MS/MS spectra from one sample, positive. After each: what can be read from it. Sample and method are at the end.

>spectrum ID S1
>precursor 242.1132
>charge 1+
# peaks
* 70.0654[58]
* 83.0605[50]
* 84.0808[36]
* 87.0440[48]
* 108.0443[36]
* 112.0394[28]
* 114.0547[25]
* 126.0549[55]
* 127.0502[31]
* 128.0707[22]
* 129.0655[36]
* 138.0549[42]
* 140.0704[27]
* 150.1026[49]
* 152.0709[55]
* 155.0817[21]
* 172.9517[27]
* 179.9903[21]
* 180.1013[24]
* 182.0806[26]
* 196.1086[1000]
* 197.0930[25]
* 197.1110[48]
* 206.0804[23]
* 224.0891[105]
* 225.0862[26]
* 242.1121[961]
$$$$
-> C10H16N3O4+; most likely C10H15N3O4 as [M+H]+. No structure assigned. Class: Carboxylic acids and derivatives. Estimated probability 0.95. It comes off at 0.3 min.
Chance of each structure for C10H15N3O4 [M+H]+: CCC(NC(Cc1cnc[nH]1)C(=O)O)C(=O)O (6%); 2-imino-3-methylene-5-(carboxy-threoninyl)pyrrolidine, C=C1CC(C(=O)NC(C(=O)O)C(C)O)NC1=N (3%); NC1CCC(=O)N2CCCC(C(=O)O)N2C1=O (3%); other (88%)
Assigned peaks: 70.0654 C4H8N+; 83.0605 C4H7N2+; 87.0440 C4H7O2+; 126.0549 C6H8NO2+; 138.0549 C7H8NO2+; 150.1026 C8H12N3+ (loss of C2H4O4); 152.0709 C8H10NO2+ (loss of C2H6N2O2); 196.1086 C9H14N3O2+ (loss of CH2O2); 242.1121 C10H16N3O4+ precursor

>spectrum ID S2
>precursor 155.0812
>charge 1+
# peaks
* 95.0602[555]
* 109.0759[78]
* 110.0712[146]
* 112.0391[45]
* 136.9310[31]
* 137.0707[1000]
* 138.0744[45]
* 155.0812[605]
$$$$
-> Ion formula C7H11N2O2+; adduct and structure open. Estimated probability 1.00. It comes off at 0.3 min.
Assigned peaks: 95.0602 C5H7N2+ (loss of C2H4O2); 109.0759 C6H9N2+ (loss of CH2O2); 112.0391 C5H6NO2+ (loss of C2H5N); 137.0707 C7H9N2O+ (loss of H2O); 155.0812 C7H11N2O2+ precursor

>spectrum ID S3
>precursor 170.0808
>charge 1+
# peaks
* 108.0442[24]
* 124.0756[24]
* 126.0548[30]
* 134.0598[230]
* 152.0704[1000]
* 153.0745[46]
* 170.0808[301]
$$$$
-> Ion formula C8H12NO3+; adduct and structure open. Class: Pyridines and derivatives. Estimated probability 1.00. It comes off at 0.3 min.
Assigned peaks: 134.0598 C8H8NO+ (loss of 2 H2O); 152.0704 C8H10NO2+ (loss of H2O); 170.0808 C8H12NO3+ precursor

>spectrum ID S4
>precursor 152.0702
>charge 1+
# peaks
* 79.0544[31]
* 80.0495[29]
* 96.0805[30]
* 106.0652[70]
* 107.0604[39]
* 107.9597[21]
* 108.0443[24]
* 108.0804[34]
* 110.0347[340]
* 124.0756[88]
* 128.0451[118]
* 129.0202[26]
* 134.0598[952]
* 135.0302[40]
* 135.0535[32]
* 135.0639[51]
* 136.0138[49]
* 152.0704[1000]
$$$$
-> Ion formula C8H10NO2+; adduct and structure open. Estimated probability 1.00. It comes off at 0.3 min.
Chance of each structure for C8H11NO3 [M+H-H2O]+: pyridoxine, Cc1ncc(CO)c(CO)c1O (30%); other (70%)
Assigned peaks: 106.0652 C7H8N+ (loss of CH2O2); 124.0756 C7H10NO+ (loss of CO); 134.0598 C8H8NO+ (loss of H2O); 152.0704 C8H10NO2+ precursor

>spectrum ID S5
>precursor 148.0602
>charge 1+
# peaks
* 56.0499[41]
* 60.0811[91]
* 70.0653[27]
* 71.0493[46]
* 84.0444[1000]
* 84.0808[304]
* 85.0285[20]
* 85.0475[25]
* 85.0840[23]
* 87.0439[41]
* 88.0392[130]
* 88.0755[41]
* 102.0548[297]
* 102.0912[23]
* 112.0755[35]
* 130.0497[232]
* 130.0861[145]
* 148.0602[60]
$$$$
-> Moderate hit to glutamic acid, NC(CCC(=O)O)C(=O)O; C5H9NO4 as [M+H]+. The formula is firmer than the structure. Belongs to Organic acids and derivatives > Carboxylic acids and derivatives. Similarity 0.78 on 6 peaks. It comes off at 0.3 min.
Assigned peaks: 56.0499 C3H6N+ (loss of C2H4O4); 84.0444 C4H6NO+ (loss of CH2O2 + H2O); 85.0285 C4H5O2+ (loss of CH5NO2); 102.0548 C4H8NO2+ (loss of CH2O2); 130.0497 C5H8NO3+ (loss of H2O); 148.0602 C5H10NO4+ precursor

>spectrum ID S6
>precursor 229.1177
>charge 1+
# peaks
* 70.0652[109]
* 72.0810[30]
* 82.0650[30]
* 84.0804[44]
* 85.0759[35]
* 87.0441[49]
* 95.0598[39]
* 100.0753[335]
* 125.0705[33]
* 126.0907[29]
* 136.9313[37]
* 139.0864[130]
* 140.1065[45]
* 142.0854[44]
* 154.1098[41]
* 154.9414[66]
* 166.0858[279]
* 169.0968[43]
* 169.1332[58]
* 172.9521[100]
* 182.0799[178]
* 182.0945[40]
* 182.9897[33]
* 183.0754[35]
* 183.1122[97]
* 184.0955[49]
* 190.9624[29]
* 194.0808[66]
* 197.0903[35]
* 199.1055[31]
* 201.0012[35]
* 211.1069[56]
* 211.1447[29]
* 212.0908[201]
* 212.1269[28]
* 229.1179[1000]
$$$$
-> Ion formula C10H17N2O4+; adduct and structure open. Estimated probability 0.99. It comes off at 0.3 min.
Assigned peaks: 70.0652 C4H8N+; 72.0810 C4H10N+; 82.0650 C5H8N+; 84.0804 C5H10N+; 85.0759 C4H9N2+; 87.0441 C4H7O2+; 95.0598 C5H7N2+; 100.0753 C5H10NO+; 125.0705 C6H9N2O+; 126.0907 C7H12NO+; 139.0864 C7H11N2O+ (loss of C3H6O3); 140.1065 C8H14NO+ (loss of C2H3NO3); 142.0854 C7H12NO2+ (loss of C3H5NO2); 166.0858 C9H12NO2+ (loss of CH5NO2); 169.0968 C8H13N2O2+ (loss of C2H4O2); 183.0754 C8H11N2O3+ (loss of C2H6O); 183.1122 C9H15N2O2+ (loss of CH2O2); 194.0808 C10H12NO3+ (loss of H2O + NH3); 211.1069 C10H15N2O3+ (loss of H2O); 212.0908 C10H14NO4+ (loss of NH3); 229.1179 C10H17N2O4+ precursor

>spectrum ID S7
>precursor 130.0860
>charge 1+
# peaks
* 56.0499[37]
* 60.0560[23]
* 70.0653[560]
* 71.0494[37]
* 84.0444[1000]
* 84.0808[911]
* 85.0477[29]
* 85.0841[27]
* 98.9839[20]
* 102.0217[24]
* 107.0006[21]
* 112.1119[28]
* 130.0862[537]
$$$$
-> Ion formula C6H12NO2+; adduct and structure open. Class: Carboxylic acids and derivatives. Estimated probability 1.00. It comes off at 0.3 min.
Assigned peaks: 70.0653 C4H8N+ (loss of C2H4O2); 84.0444 C4H6NO+ (loss of C2H6O); 84.0808 C5H10N+ (loss of CH2O2); 130.0862 C6H12NO2+ precursor

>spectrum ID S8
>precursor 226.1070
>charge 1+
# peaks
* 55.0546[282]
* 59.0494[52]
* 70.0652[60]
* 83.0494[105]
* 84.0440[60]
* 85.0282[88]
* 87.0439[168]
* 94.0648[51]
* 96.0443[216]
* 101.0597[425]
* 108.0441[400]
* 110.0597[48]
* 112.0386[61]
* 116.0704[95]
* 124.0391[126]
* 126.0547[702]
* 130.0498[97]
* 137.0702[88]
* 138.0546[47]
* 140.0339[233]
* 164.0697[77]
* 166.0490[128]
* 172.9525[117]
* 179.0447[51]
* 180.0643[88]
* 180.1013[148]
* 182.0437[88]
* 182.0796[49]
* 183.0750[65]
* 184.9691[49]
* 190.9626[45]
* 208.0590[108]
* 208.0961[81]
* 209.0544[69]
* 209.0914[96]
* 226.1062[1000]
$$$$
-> Ion formula C11H16NO4+; adduct and structure open. Estimated probability 0.99. It comes off at 0.3 min.
Chance of each structure for C11H15NO4 [M+H]+: 5-(3-hydroxy-2-methyl-4-oxo-1-pyridinyl)pentanoic acid, Cc1c(O)c(=O)ccn1CCCCC(=O)O (17%); other (83%)
Assigned peaks: 55.0546 C4H7+; 59.0494 C3H7O+; 70.0652 C4H8N+; 83.0494 C5H7O+; 84.0440 C4H6NO+; 85.0282 C4H5O2+; 87.0439 C4H7O2+; 94.0648 C6H8N+; 96.0443 C5H6NO+; 101.0597 C5H9O2+; 108.0441 C6H6NO+; 110.0597 C6H8NO+; 112.0386 C5H6NO2+; 116.0704 C5H10NO2+; 124.0391 C6H6NO2+; 126.0547 C6H8NO2+; 130.0498 C5H8NO3+ (loss of C6H8O); 138.0546 C7H8NO2+ (loss of C4H8O2); 140.0339 C6H6NO3+ (loss of C5H10O); 164.0697 C9H10NO2+ (loss of C2H6O2); 166.0490 C8H8NO3+ (loss of C3H8O); 180.0643 C9H10NO3+ (loss of C2H6O); 180.1013 C10H14NO2+ (loss of CH2O2); 182.0437 C8H8NO4+ (loss of C3H8); 208.0961 C11H14NO3+ (loss of H2O); 226.1062 C11H16NO4+ precursor

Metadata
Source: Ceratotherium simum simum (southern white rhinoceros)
MS platform: Q Exactive
Latitude and longitude as deposited: 32.88 N, 117.23 W
Method: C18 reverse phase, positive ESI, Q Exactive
Setting: zoo
Health: healthy
Sex: female
Material: feces
Extract: methanol-water (1:1)
Study: SD Zoo - Rhino fecal samples 2019
Repository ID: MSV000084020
